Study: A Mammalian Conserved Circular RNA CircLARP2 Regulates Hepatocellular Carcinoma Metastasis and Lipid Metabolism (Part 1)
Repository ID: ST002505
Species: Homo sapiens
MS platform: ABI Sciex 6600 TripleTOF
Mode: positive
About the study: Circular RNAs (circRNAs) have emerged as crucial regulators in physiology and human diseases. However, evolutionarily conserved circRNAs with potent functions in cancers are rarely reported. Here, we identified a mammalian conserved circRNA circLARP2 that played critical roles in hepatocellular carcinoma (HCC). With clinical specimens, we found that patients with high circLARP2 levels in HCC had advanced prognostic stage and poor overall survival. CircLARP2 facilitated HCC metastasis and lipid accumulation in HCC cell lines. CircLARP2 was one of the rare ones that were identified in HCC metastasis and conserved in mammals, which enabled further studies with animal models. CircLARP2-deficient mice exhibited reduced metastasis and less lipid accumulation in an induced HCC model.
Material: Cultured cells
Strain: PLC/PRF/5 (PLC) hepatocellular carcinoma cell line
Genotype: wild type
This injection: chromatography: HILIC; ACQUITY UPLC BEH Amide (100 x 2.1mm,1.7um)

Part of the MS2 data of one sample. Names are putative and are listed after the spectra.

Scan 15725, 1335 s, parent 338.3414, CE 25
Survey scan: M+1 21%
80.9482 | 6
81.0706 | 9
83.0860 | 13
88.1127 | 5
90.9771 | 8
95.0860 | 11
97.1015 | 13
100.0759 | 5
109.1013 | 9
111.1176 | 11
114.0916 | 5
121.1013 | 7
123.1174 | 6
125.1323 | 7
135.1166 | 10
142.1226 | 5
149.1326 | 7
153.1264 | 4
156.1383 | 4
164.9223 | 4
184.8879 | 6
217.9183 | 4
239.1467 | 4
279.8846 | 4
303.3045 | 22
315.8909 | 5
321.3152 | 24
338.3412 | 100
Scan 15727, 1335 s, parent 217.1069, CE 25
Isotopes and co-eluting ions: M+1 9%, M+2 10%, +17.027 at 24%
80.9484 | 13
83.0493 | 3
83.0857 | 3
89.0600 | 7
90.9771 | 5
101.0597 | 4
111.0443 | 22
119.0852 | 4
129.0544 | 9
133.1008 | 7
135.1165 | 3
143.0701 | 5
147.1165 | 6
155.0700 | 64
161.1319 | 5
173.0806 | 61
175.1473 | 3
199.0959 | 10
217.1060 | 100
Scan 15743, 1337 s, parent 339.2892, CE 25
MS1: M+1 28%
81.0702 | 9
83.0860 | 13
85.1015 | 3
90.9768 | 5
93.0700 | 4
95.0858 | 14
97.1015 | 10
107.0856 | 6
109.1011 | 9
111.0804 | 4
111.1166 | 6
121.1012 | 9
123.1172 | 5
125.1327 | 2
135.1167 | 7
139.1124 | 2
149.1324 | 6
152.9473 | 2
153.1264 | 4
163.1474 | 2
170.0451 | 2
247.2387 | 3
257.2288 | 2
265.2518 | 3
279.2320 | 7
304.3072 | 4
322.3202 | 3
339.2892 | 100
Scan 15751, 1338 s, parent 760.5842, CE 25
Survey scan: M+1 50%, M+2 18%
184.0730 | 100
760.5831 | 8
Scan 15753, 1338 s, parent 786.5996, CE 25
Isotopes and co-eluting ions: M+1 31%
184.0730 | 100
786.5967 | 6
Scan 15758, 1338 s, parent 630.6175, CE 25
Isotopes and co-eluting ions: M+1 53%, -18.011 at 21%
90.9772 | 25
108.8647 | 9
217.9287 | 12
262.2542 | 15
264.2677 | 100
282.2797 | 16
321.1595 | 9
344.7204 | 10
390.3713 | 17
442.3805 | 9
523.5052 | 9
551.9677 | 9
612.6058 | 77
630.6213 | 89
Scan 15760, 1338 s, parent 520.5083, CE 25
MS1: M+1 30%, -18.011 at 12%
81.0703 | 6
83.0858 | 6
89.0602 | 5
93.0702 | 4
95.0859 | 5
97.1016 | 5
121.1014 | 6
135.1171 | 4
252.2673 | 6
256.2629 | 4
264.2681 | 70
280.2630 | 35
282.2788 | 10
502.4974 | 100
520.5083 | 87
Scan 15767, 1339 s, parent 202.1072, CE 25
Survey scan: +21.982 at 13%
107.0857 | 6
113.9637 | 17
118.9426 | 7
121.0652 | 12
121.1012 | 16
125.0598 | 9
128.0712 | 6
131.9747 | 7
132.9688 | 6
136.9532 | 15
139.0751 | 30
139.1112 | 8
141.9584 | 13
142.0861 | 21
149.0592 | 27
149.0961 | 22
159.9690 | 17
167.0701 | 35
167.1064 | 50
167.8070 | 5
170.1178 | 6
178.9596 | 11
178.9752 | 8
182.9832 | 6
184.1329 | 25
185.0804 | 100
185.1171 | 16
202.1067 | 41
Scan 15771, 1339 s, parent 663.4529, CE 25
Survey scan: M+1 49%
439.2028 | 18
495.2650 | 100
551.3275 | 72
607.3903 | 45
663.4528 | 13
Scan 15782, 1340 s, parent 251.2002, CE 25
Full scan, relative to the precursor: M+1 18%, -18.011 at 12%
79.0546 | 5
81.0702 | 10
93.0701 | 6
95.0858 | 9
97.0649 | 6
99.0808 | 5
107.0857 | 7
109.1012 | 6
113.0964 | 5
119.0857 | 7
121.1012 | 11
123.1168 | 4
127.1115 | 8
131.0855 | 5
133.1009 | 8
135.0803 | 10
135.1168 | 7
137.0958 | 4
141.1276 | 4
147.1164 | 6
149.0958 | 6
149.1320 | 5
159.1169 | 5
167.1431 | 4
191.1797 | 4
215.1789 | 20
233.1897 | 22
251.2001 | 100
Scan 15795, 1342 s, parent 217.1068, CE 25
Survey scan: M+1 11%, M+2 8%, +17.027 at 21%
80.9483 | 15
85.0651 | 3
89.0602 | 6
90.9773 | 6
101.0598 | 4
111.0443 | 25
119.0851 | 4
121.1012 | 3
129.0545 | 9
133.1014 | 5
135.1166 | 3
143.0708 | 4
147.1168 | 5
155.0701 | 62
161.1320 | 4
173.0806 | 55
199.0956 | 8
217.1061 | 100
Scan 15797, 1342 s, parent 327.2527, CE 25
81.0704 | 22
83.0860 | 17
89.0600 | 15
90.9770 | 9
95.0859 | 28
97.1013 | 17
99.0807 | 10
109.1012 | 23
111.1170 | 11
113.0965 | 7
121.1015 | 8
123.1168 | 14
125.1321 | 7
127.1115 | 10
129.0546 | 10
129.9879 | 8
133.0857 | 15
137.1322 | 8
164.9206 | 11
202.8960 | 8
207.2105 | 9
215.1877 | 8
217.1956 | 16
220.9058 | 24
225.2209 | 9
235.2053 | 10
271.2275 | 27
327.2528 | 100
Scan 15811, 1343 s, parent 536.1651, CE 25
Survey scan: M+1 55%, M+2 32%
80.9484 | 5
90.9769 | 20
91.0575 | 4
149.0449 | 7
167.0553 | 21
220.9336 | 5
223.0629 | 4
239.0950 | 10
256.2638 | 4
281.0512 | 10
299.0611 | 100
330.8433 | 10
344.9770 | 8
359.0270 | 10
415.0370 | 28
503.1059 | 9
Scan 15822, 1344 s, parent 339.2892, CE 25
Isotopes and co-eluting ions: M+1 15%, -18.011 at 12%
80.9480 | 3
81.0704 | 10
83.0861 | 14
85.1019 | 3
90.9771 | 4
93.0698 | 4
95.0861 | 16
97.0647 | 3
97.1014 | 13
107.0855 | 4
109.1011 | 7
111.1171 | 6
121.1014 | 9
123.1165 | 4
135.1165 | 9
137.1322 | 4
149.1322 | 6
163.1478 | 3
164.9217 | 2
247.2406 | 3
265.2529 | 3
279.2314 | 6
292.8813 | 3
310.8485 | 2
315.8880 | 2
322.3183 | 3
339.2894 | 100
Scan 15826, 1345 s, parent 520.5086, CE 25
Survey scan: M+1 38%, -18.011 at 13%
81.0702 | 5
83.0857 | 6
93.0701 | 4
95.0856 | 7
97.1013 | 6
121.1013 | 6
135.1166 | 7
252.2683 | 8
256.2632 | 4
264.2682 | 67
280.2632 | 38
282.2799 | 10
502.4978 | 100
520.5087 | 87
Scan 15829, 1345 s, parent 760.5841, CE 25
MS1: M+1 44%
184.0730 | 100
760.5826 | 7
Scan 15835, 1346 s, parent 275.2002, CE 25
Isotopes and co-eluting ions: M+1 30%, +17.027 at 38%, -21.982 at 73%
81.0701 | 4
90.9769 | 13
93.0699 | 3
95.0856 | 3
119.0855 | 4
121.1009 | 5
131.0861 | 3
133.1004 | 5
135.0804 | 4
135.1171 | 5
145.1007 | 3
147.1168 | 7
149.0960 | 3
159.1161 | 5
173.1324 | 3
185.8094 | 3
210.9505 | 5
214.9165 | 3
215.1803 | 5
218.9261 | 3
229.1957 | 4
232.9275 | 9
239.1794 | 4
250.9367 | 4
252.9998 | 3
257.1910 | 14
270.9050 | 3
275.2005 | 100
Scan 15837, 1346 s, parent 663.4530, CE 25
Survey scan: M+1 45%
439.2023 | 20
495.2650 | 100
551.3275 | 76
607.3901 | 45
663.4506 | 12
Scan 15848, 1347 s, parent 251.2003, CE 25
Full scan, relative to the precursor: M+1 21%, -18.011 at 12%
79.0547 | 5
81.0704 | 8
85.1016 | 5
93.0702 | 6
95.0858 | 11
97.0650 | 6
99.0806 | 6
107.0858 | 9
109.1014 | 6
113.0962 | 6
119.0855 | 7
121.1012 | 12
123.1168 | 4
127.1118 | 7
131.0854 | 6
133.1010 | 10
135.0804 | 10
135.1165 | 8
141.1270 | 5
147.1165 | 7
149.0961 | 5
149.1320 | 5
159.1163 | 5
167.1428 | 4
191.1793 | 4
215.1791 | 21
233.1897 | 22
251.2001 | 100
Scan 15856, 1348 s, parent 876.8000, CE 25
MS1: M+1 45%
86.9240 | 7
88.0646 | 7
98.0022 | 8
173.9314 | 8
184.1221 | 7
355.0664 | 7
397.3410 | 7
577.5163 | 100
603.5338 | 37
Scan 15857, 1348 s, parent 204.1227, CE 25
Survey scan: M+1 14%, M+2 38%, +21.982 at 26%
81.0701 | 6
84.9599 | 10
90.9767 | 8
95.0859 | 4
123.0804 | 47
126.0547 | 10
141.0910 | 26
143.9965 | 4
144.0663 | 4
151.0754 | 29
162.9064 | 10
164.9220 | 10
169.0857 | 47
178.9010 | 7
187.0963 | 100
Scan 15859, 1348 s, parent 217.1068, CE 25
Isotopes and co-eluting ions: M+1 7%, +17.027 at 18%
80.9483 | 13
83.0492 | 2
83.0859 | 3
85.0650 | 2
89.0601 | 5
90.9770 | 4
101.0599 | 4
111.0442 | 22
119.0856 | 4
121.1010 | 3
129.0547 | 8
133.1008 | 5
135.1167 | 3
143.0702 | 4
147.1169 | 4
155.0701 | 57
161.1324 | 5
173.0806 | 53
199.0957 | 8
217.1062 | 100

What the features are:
15725 (338.3414): Lipid FA 22:1 amide (C22H43NO, [M+H]+); chains and positions are not fixed.
Peak formulas, by exact mass: m/z 81.0706 C6H9+ | m/z 83.0860 C6H11+ | m/z 88.1127 C5H14N+ | m/z 95.0860 C7H11+ | m/z 97.1015 C7H13+ | m/z 100.0759 C5H10NO+ | m/z 109.1013 C8H13+ | m/z 111.1176 C8H15+ | m/z 114.0916 C6H12NO+ | m/z 121.1013 C9H13+ | m/z 123.1174 C9H15+ | m/z 125.1323 C9H17+ | m/z 135.1166 C10H15+ | m/z 142.1226 C8H16NO+ | m/z 149.1326 C11H17+ | m/z 156.1383 C9H18NO+ | m/z 303.3045 C22H39+ | m/z 321.3152 C22H41O+ | m/z 338.3412 C22H44NO+ (precursor)
15727 (217.1069): The ion is C10H17O5+.
Peak formulas, by exact mass: m/z 83.0493 C5H7O+ | m/z 83.0857 C6H11+ | m/z 89.0600 C4H9O2+ | m/z 101.0597 C5H9O2+ | m/z 111.0443 C6H7O2+ | m/z 119.0852 C9H11+ | m/z 129.0544 C6H9O3+ | m/z 143.0701 C7H11O3+ | m/z 155.0700 C8H11O3+ | m/z 173.0806 C8H13O4+ | m/z 199.0959 C10H15O4+ | m/z 217.1060 C10H17O5+ (precursor)
15743 (339.2892): The ion is C21H39O3+. Class: Glycerolipids.
Peak formulas, by exact mass: m/z 81.0702 C6H9+ | m/z 83.0860 C6H11+ | m/z 85.1015 C6H13+ | m/z 93.0700 C7H9+ | m/z 95.0858 C7H11+ | m/z 97.1015 C7H13+ | m/z 107.0856 C8H11+ | m/z 109.1011 C8H13+ | m/z 111.0804 C7H11O+ | m/z 111.1166 C8H15+ | m/z 121.1012 C9H13+ | m/z 123.1172 C9H15+ | m/z 125.1327 C9H17+ | m/z 135.1167 C10H15+ | m/z 139.1124 C9H15O+ | m/z 149.1324 C11H17+ | m/z 163.1474 C12H19+ | m/z 279.2320 C18H31O2+ | m/z 339.2892 C21H39O3+ (precursor)
15751 (760.5842): Ion C42H83NO8P+, likely [M+H]+ of C42H82NO8P; structure open. Class: Glycerophospholipids.
Peak formulas, by exact mass: m/z 184.0730 C5H15NO4P+ | m/z 760.5831 C42H83NO8P+ (precursor)
15753 (786.5996): phosphatidylcholine; PC 36:2; C44H84NO8P; [M+H]+. Only the total of carbons and double bonds is known.
Peak formulas, by exact mass: m/z 184.0730 C5H15NO4P+ | m/z 786.5967 C44H85NO8P+ (precursor)
15758 (630.6175): ceramide; Cer 18:1;O2/24:1; C42H81NO3; [M+H-H2O]+.
Peak formulas, by exact mass: m/z 282.2797 C18H36NO+ | m/z 630.6213 C42H80NO2+ (precursor)
15760 (520.5083): [M+H-H2O]+ of Cer 18:1;O2/16:0, C34H67NO3 (rule-based lipid annotation).
Peak formulas, by exact mass: m/z 81.0703 C6H9+ | m/z 83.0858 C6H11+ | m/z 93.0702 C7H9+ | m/z 95.0859 C7H11+ | m/z 97.1016 C7H13+ | m/z 121.1014 C9H13+ | m/z 135.1171 C10H15+ | m/z 256.2629 C16H34NO+ | m/z 264.2681 C18H34N+ | m/z 280.2630 C18H34NO+ | m/z 282.2788 C18H36NO+ | m/z 502.4974 C34H64NO+ | m/z 520.5083 C34H66NO2+ (precursor)
15767 (202.1072): The ion is C9H16NO4+.
Peak formulas, by exact mass: m/z 107.0857 C8H11+ | m/z 121.0652 C8H9O+ | m/z 125.0598 C7H9O2+ | m/z 139.0751 C8H11O2+ | m/z 149.0592 C9H9O2+ | m/z 167.0701 C9H11O3+ | m/z 185.0804 C9H13O4+ | m/z 202.1067 C9H16NO4+ (precursor)
15771 (663.4529): [M+H]+, C42H63O4P, CC(C)(C)c1ccc(OP(=O)(Oc2ccc(C(C)(C)C)cc2C(C)(C)C)Oc2ccc(C(C)(C)C)cc2C(C)(C)C)c(C(C)(C)C)c1, Tris(2,4-di-tert-butylphenyl)phosphate [level 2] No standard was run, so an isomer is possible. Belongs to Organic acids and derivatives / Organic phosphoric acids and derivatives.
Peak formulas, by exact mass: m/z 439.2028 C26H32O4P+ | m/z 495.2650 C30H40O4P+ | m/z 551.3275 C34H48O4P+ | m/z 607.3903 C38H56O4P+ | m/z 663.4528 C42H64O4P+ (precursor)
15782 (251.2002): The ion is C16H27O2+.
Peak formulas, by exact mass: m/z 79.0546 C6H7+ | m/z 81.0702 C6H9+ | m/z 93.0701 C7H9+ | m/z 95.0858 C7H11+ | m/z 97.0649 C6H9O+ | m/z 99.0808 C6H11O+ | m/z 107.0857 C8H11+ | m/z 109.1012 C8H13+ | m/z 113.0964 C7H13O+ | m/z 119.0857 C9H11+ | m/z 121.1012 C9H13+ | m/z 123.1168 C9H15+ | m/z 127.1115 C8H15O+ | m/z 131.0855 C10H11+ | m/z 133.1009 C10H13+ | m/z 135.0803 C9H11O+ | m/z 135.1168 C10H15+ | m/z 137.0958 C9H13O+ | m/z 141.1276 C9H17O+ | m/z 147.1164 C11H15+ | m/z 149.0958 C10H13O+ | m/z 149.1320 C11H17+ | m/z 167.1431 C11H19O+ | m/z 191.1797 C14H23+ | m/z 215.1789 C16H23+ | m/z 233.1897 C16H25O+ | m/z 251.2001 C16H27O2+ (precursor)
15795 (217.1068): The ion is C10H17O5+.
Peak formulas, by exact mass: m/z 85.0651 C5H9O+ | m/z 89.0602 C4H9O2+ | m/z 101.0598 C5H9O2+ | m/z 111.0443 C6H7O2+ | m/z 119.0851 C9H11+ | m/z 121.1012 C9H13+ | m/z 129.0545 C6H9O3+ | m/z 143.0708 C7H11O3+ | m/z 155.0701 C8H11O3+ | m/z 173.0806 C8H13O4+ | m/z 217.1061 C10H17O5+ (precursor)
15797 (327.2527): The ion is C19H35O4+.
Peak formulas, by exact mass: m/z 81.0704 C6H9+ | m/z 83.0860 C6H11+ | m/z 95.0859 C7H11+ | m/z 97.1013 C7H13+ | m/z 99.0807 C6H11O+ | m/z 109.1012 C8H13+ | m/z 111.1170 C8H15+ | m/z 113.0965 C7H13O+ | m/z 121.1015 C9H13+ | m/z 123.1168 C9H15+ | m/z 125.1321 C9H17+ | m/z 127.1115 C8H15O+ | m/z 129.0546 C6H9O3+ | m/z 137.1322 C10H17+ | m/z 207.2105 C15H27+ | m/z 217.1956 C16H25+ | m/z 225.2209 C15H29O+ | m/z 235.2053 C16H27O+ | m/z 271.2275 C16H31O3+ | m/z 327.2528 C19H35O4+ (precursor)
15811 (536.1651): No annotation.
15822 (339.2892): Ion C21H39O3+, likely [M+H-H2O]+ of C21H40O4; structure open. Class: Glycerolipids.
Peak formulas, by exact mass: m/z 81.0704 C6H9+ | m/z 83.0861 C6H11+ | m/z 85.1019 C6H13+ | m/z 93.0698 C7H9+ | m/z 95.0861 C7H11+ | m/z 97.0647 C6H9O+ | m/z 97.1014 C7H13+ | m/z 107.0855 C8H11+ | m/z 109.1011 C8H13+ | m/z 111.1171 C8H15+ | m/z 121.1014 C9H13+ | m/z 123.1165 C9H15+ | m/z 135.1165 C10H15+ | m/z 137.1322 C10H17+ | m/z 149.1322 C11H17+ | m/z 163.1478 C12H19+ | m/z 265.2529 C18H33O+ | m/z 279.2314 C18H31O2+ | m/z 339.2894 C21H39O3+ (precursor)
15826 (520.5086): ceramide; Cer 18:1;O2/16:0; C34H67NO3; [M+H-H2O]+.
Peak formulas, by exact mass: m/z 81.0702 C6H9+ | m/z 83.0857 C6H11+ | m/z 93.0701 C7H9+ | m/z 95.0856 C7H11+ | m/z 97.1013 C7H13+ | m/z 121.1013 C9H13+ | m/z 135.1166 C10H15+ | m/z 252.2683 C17H34N+ | m/z 256.2632 C16H34NO+ | m/z 264.2682 C18H34N+ | m/z 280.2632 C18H34NO+ | m/z 282.2799 C18H36NO+ | m/z 502.4978 C34H64NO+ | m/z 520.5087 C34H66NO2+ (precursor)
15829 (760.5841): Fragments are those of a phosphatidylcholine. Mass fits PC 34:1, C42H82NO8P, as [M+H]+.
Peak formulas, by exact mass: m/z 184.0730 C5H15NO4P+ | m/z 760.5826 C42H83NO8P+ (precursor)
15835 (275.2002): The ion is C18H27O2+.
Peak formulas, by exact mass: m/z 81.0701 C6H9+ | m/z 93.0699 C7H9+ | m/z 95.0856 C7H11+ | m/z 119.0855 C9H11+ | m/z 121.1009 C9H13+ | m/z 131.0861 C10H11+ | m/z 133.1004 C10H13+ | m/z 135.0804 C9H11O+ | m/z 135.1171 C10H15+ | m/z 145.1007 C11H13+ | m/z 147.1168 C11H15+ | m/z 149.0960 C10H13O+ | m/z 159.1161 C12H15+ | m/z 173.1324 C13H17+ | m/z 215.1803 C16H23+ | m/z 229.1957 C17H25+ | m/z 239.1794 C18H23+ | m/z 257.1910 C18H25O+ | m/z 275.2005 C18H27O2+ (precursor)
15837 (663.4530): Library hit: Tris(2,4-di-tert-butylphenyl)phosphate; C42H63O4P; [M+H]+; CC(C)(C)c1ccc(OP(=O)(Oc2ccc(C(C)(C)C)cc2C(C)(C)C)Oc2ccc(C(C)(C)C)cc2C(C)(C)C)c(C(C)(C)C)c1. (Organic acids and derivatives / Organic phosphoric acids and derivatives).
Peak formulas, by exact mass: m/z 439.2023 C26H32O4P+ | m/z 495.2650 C30H40O4P+ | m/z 551.3275 C34H48O4P+ | m/z 607.3901 C38H56O4P+ | m/z 663.4506 C42H64O4P+ (precursor)
15848 (251.2003): The ion is C16H27O2+.
Peak formulas, by exact mass: m/z 79.0547 C6H7+ | m/z 81.0704 C6H9+ | m/z 85.1016 C6H13+ | m/z 93.0702 C7H9+ | m/z 95.0858 C7H11+ | m/z 97.0650 C6H9O+ | m/z 99.0806 C6H11O+ | m/z 107.0858 C8H11+ | m/z 109.1014 C8H13+ | m/z 113.0962 C7H13O+ | m/z 119.0855 C9H11+ | m/z 121.1012 C9H13+ | m/z 123.1168 C9H15+ | m/z 127.1118 C8H15O+ | m/z 131.0854 C10H11+ | m/z 133.1010 C10H13+ | m/z 135.0804 C9H11O+ | m/z 135.1165 C10H15+ | m/z 141.1270 C9H17O+ | m/z 147.1165 C11H15+ | m/z 149.0961 C10H13O+ | m/z 149.1320 C11H17+ | m/z 167.1428 C11H19O+ | m/z 191.1793 C14H23+ | m/z 215.1791 C16H23+ | m/z 233.1897 C16H25O+ | m/z 251.2001 C16H27O2+ (precursor)
15856 (876.8000): Level 3: TG 52:2 | C55H102O6 | [M+NH4]+.
Peak formulas, by exact mass: m/z 603.5338 C39H71O4+
15857 (204.1227): The ion is C9H18NO4+.
Peak formulas, by exact mass: m/z 81.0701 C6H9+ | m/z 95.0859 C7H11+ | m/z 123.0804 C8H11O+ | m/z 141.0910 C8H13O2+ | m/z 151.0754 C9H11O2+ | m/z 169.0857 C9H13O3+ | m/z 187.0963 C9H15O4+
15859 (217.1068): The ion is C10H17O5+.
Peak formulas, by exact mass: m/z 83.0492 C5H7O+ | m/z 83.0859 C6H11+ | m/z 85.0650 C5H9O+ | m/z 89.0601 C4H9O2+ | m/z 101.0599 C5H9O2+ | m/z 111.0442 C6H7O2+ | m/z 119.0856 C9H11+ | m/z 121.1010 C9H13+ | m/z 129.0547 C6H9O3+ | m/z 143.0702 C7H11O3+ | m/z 155.0701 C8H11O3+ | m/z 173.0806 C8H13O4+ | m/z 199.0957 C10H15O4+ | m/z 217.1062 C10H17O5+ (precursor)
